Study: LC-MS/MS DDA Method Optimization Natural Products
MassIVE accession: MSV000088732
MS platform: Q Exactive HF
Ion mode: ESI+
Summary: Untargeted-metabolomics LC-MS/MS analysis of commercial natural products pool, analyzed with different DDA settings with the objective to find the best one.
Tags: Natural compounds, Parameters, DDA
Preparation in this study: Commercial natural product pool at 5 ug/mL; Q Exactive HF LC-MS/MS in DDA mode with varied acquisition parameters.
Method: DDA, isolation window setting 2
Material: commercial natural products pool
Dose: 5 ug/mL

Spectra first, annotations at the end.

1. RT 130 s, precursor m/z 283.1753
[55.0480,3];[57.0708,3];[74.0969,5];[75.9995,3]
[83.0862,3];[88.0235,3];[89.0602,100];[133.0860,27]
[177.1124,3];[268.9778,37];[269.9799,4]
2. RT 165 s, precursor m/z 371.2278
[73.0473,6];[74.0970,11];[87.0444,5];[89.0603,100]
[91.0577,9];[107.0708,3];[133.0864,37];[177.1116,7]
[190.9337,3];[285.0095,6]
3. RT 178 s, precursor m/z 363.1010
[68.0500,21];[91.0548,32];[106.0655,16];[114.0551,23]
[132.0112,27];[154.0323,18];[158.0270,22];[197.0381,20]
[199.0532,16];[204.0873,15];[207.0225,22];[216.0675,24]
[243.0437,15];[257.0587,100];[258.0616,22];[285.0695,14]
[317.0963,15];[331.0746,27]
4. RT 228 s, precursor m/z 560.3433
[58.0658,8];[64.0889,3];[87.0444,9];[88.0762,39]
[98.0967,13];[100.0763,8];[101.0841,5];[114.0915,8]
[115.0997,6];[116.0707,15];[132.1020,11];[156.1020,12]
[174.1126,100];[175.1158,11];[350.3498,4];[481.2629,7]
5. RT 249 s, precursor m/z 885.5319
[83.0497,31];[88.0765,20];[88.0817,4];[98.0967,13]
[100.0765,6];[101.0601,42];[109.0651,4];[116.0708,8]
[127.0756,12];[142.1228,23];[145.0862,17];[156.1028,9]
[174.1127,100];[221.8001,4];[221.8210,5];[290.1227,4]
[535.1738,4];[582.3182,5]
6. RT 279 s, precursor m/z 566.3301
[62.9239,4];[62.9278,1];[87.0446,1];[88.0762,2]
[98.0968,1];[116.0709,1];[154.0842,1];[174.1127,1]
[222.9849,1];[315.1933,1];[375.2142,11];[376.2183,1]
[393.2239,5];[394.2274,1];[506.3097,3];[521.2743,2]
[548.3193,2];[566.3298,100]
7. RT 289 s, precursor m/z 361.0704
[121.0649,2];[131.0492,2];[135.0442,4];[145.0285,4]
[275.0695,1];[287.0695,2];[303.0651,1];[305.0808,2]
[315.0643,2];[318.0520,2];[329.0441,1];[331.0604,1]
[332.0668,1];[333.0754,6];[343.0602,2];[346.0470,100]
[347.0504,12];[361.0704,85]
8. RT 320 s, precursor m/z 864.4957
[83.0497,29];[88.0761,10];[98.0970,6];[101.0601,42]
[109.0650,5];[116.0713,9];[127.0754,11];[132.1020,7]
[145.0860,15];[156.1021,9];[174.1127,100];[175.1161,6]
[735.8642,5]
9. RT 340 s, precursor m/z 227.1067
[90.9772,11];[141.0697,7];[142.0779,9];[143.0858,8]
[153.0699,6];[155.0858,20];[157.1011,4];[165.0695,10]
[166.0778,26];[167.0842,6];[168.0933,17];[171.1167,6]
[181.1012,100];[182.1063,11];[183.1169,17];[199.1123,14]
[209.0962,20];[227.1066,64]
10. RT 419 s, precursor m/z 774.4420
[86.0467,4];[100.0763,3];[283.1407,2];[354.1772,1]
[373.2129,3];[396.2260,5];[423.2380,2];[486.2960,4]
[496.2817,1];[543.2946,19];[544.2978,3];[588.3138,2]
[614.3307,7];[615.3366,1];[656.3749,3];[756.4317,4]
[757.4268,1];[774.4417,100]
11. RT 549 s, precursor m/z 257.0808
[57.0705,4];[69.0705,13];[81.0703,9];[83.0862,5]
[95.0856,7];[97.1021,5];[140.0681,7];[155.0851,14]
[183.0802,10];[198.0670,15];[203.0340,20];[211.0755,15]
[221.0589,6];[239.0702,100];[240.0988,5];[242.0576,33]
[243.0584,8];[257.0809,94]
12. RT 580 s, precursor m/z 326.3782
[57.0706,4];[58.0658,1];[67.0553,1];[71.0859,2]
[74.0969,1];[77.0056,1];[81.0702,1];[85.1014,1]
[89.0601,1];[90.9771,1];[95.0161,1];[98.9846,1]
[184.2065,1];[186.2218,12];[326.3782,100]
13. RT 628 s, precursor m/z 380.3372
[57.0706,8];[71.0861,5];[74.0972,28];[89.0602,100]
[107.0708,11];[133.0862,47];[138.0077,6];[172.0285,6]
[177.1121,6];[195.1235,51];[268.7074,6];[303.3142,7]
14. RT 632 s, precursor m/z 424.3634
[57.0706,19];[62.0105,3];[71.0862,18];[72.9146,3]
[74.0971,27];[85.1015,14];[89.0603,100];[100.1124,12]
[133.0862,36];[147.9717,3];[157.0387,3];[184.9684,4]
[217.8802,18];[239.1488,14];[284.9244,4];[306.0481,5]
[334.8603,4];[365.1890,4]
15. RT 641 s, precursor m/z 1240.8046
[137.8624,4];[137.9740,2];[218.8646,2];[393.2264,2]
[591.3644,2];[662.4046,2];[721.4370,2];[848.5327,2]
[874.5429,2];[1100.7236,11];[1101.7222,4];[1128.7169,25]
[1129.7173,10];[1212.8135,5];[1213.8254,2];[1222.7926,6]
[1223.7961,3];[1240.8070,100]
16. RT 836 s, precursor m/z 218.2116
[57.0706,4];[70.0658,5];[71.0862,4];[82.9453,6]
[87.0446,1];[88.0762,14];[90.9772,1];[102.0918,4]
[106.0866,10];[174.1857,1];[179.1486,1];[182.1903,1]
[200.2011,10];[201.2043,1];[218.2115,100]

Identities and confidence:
1 (283.1753): C12H26O7, seen as [M+H]+; assigned to Hexaethylene glycol, OCCOCCOCCOCCOCCOCCO. Class: Organooxygen compounds. Estimated probability 0.91.
Structure candidates for C12H26O7 [M+H]+, most likely first: Hexaethylene glycol, OCCOCCOCCOCCOCCOCCO 91%; other 9%
Peak formulas, by exact mass: 89.0602 = C4H9O2+ loss of C8H18O5; 133.0860 = C6H13O3+ loss of C6H14O4
2 (371.2278): C16H34O9, seen as [M+H]+; assigned to Octaethylene glycol, OCCOCCOCCOCCOCCOCCOCCOCCO. Estimated probability 0.90.
Structure candidates for C16H34O9 [M+H]+, most likely first: Octaethylene glycol, OCCOCCOCCOCCOCCOCCOCCOCCO 90%; other 10%
Peak formulas, by exact mass: 87.0444 = C4H7O2+; 89.0603 = C4H9O2+; 133.0864 = C6H13O3+; 177.1116 = C8H17O4+ loss of C8H18O5
3 (363.1010): C17H19N2O5S+; most likely C17H18N2O5S as [M+H]+. No structure assigned.
Peak formulas, by exact mass: 68.0500 = C4H6N+; 91.0548 = C7H7+; 106.0655 = C7H8N+; 114.0551 = C5H8NO2+; 132.0112 = C4H6NO2S+; 154.0323 = C7H8NOS+; 158.0270 = C6H8NO2S+; 199.0532 = C8H11N2O2S+ loss of C9H8O3; 204.0873 = C8H14NO5+ loss of C9H5NS; 207.0225 = C9H7N2O2S+ loss of C8H12O3; 243.0437 = C9H11N2O4S+ loss of C8H8O; 257.0587 = C10H13N2O4S+ loss of C7H6O; 285.0695 = C15H13N2O2S+ loss of C2H6O3; 317.0963 = C16H17N2O3S+ loss of CH2O2; 331.0746 = C16H15N2O4S+ loss of CH4O
4 (560.3433): C28H50NO10+; most likely C28H49NO10 as [M+H]+. No structure assigned. Class: Organooxygen compounds. Estimated probability 0.91.
Peak formulas, by exact mass: 58.0658 = C3H8N+; 87.0444 = C4H7O2+; 88.0762 = C4H10NO+; 98.0967 = C6H12N+; 100.0763 = C5H10NO+; 114.0915 = C6H12NO+; 116.0707 = C5H10NO2+; 132.1020 = C6H14NO2+; 156.1020 = C8H14NO2+; 174.1126 = C8H16NO3+
5 (885.5319): Level 3: related to the [M+H]+ ion of Spiramycin, COC1C(O)CC(=O)OC(C)CC=CC=CC(OC2CCC(N(C)C)C(C)O2)C(C)CC(CC=O)C1OC1OC(C)C(OC2CC(C)(O)C(O)C(C)O2)C(N(C)C)C1O, with +C2H2O (+42.0106 Da). (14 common, 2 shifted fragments) Likely C45H76N2O15, observed as [M+H]+. The link is tentative.
Peak formulas, by exact mass: 83.0497 = C5H7O+; 88.0765 = C4H10NO+; 98.0967 = C6H12N+; 100.0765 = C5H10NO+; 101.0601 = C5H9O2+; 109.0651 = C7H9O+; 116.0708 = C5H10NO2+; 127.0756 = C7H11O2+; 142.1228 = C8H16NO+; 145.0862 = C7H13O3+; 156.1028 = C8H14NO2+; 174.1127 = C8H16NO3+
6 (566.3301): C28H49NNaO9+; most likely C28H49NO9 as [M+Na]+. No structure assigned. Estimated probability 0.98.
Peak formulas, by exact mass: 87.0446 = C4H7O2+; 88.0762 = C4H10NO+; 98.0968 = C6H12N+; 116.0709 = C5H10NO2+; 154.0842 = C6H13NNaO2+; 174.1127 = C8H16NO3+; 222.9849 = C7H4NaO7+; 315.1933 = C18H28NaO3+; 375.2142 = C20H32NaO5+ loss of C8H17NO4; 506.3097 = C26H45NNaO7+ loss of C2H4O2; 521.2743 = C26H42NaO9+ loss of C2H7N; 548.3193 = C28H47NNaO8+ loss of H2O; 566.3298 = precursor
7 (361.0704): Ion formula C21H13O6+; adduct and structure open. May be an in-source fragment. Estimated probability 0.97.
Peak formulas, by exact mass: 145.0285 = C9H5O2+; 333.0754 = C20H13O5+ loss of CO; 361.0704 = precursor
8 (864.4957): C42H74NO17+; most likely C42H73NO17 as [M+H]+. No structure assigned.
Peak formulas, by exact mass: 83.0497 = C5H7O+; 88.0761 = C4H10NO+; 98.0970 = C6H12N+; 101.0601 = C5H9O2+; 109.0650 = C7H9O+; 116.0713 = C5H10NO2+; 127.0754 = C7H11O2+; 132.1020 = C6H14NO2+; 145.0860 = C7H13O3+; 156.1021 = C8H14NO2+; 174.1127 = C8H16NO3+
9 (227.1067): Ion formula C15H15O2+; adduct and structure open.
Peak formulas, by exact mass: 141.0697 = C11H9+ loss of C4H6O2; 143.0858 = C11H11+ loss of C4H4O2; 153.0699 = C12H9+ loss of C3H6O2; 155.0858 = C12H11+ loss of C3H4O2; 157.1011 = C12H13+ loss of C3H2O2; 165.0695 = C13H9+ loss of C2H6O2; 166.0778 = C13H10+•; 168.0933 = C13H12+•; 171.1167 = C13H15+ loss of C2O2; 181.1012 = C14H13+ loss of CH2O2; 183.1169 = C14H15+ loss of CO2; 199.1123 = C14H15O+ loss of CO; 209.0962 = C15H13O+ loss of H2O; 227.1066 = precursor
10 (774.4420): C41H61N5NaO8+; most likely C41H61N5O8 as [M+Na]+. No structure assigned. Class: Carboxylic acids and derivatives. Estimated probability 0.96.
Peak formulas, by exact mass: 100.0763 = C5H10NO+; 283.1407 = C12H19N4O4+; 354.1772 = C15H24N5O5+; 373.2129 = C21H29N2O4+; 396.2260 = C21H31N3NaO3+; 588.3138 = C28H45N4NaO8+•; 614.3307 = C33H45N5NaO5+ loss of C8H16O3; 656.3749 = C33H53N4NaO8+•; 756.4317 = C41H59N5NaO7+ loss of H2O; 774.4417 = precursor
11 (257.0808): Ion formula C15H13O4+; adduct and structure open. Estimated probability 1.00.
Peak formulas, by exact mass: 155.0851 = C12H11+ loss of C3H2O4; 183.0802 = C13H11O+ loss of C2H2O3; 198.0670 = C13H10O2+•; 203.0340 = C11H7O4+ loss of C4H6; 211.0755 = C14H11O2+ loss of CH2O2; 239.0702 = C15H11O3+ loss of H2O; 242.0576 = C14H10O4+•; 257.0809 = precursor
12 (326.3782): [M]+ of C22H48N: Didecyl-dimethylammonium, CCCCCCCCCC[N+](C)(C)CCCCCCCCCC, or an isomer much like it. Class: Organonitrogen compounds.
Structure candidates for C22H48N [M]+, most likely first: Didecyl-dimethylammonium, CCCCCCCCCC[N+](C)(C)CCCCCCCCCC 94%; other 6%
Peak formulas, by exact mass: 57.0706 = C4H9+; 58.0658 = C3H8N+; 71.0859 = C5H11+; 74.0969 = C4H12N+; 85.1014 = C6H13+; 184.2065 = C12H26N+ loss of C10H22; 186.2218 = C12H28N+ loss of C10H20; 326.3782 = precursor
13 (380.3372): Ion formula C20H46NO5+; adduct and structure open. Class: Organooxygen compounds.
Peak formulas, by exact mass: 57.0706 = C4H9+; 71.0861 = C5H11+; 107.0708 = C4H11O3+; 195.1235 = C8H19O5+ loss of C12H27N
14 (424.3634): Ion formula C22H50NO6+; adduct and structure open. Class: Organooxygen compounds.
Peak formulas, by exact mass: 57.0706 = C4H9+; 71.0862 = C5H11+; 85.1015 = C6H13+; 239.1488 = C10H23O6+ loss of C12H27N
15 (1240.8046): C62H111KN11O12+; most likely C62H111N11O12 as [M+K]+. No structure assigned. Estimated probability 0.99.
Peak formulas, by exact mass: 1101.7222 = C57H102KN6O12+ loss of C5H9N5; 1128.7169 = C55H99KN11O11+ loss of C7H12O; 1212.8135 = C61H111KN11O11+ loss of CO; 1222.7926 = C62H109KN11O11+ loss of H2O; 1240.8070 = precursor
16 (218.2116): Ion formula C12H28NO2+; adduct and structure open. Class: Fatty Acyls.
Peak formulas, by exact mass: 57.0706 = C4H9+ loss of C8H19NO2; 71.0862 = C5H11+ loss of C7H17NO2; 87.0446 = C4H7O2+ loss of C8H21N; 174.1857 = C10H24NO+ loss of C2H4O; 182.1903 = C12H24N+ loss of 2 H2O; 200.2011 = C12H26NO+ loss of H2O; 218.2115 = precursor
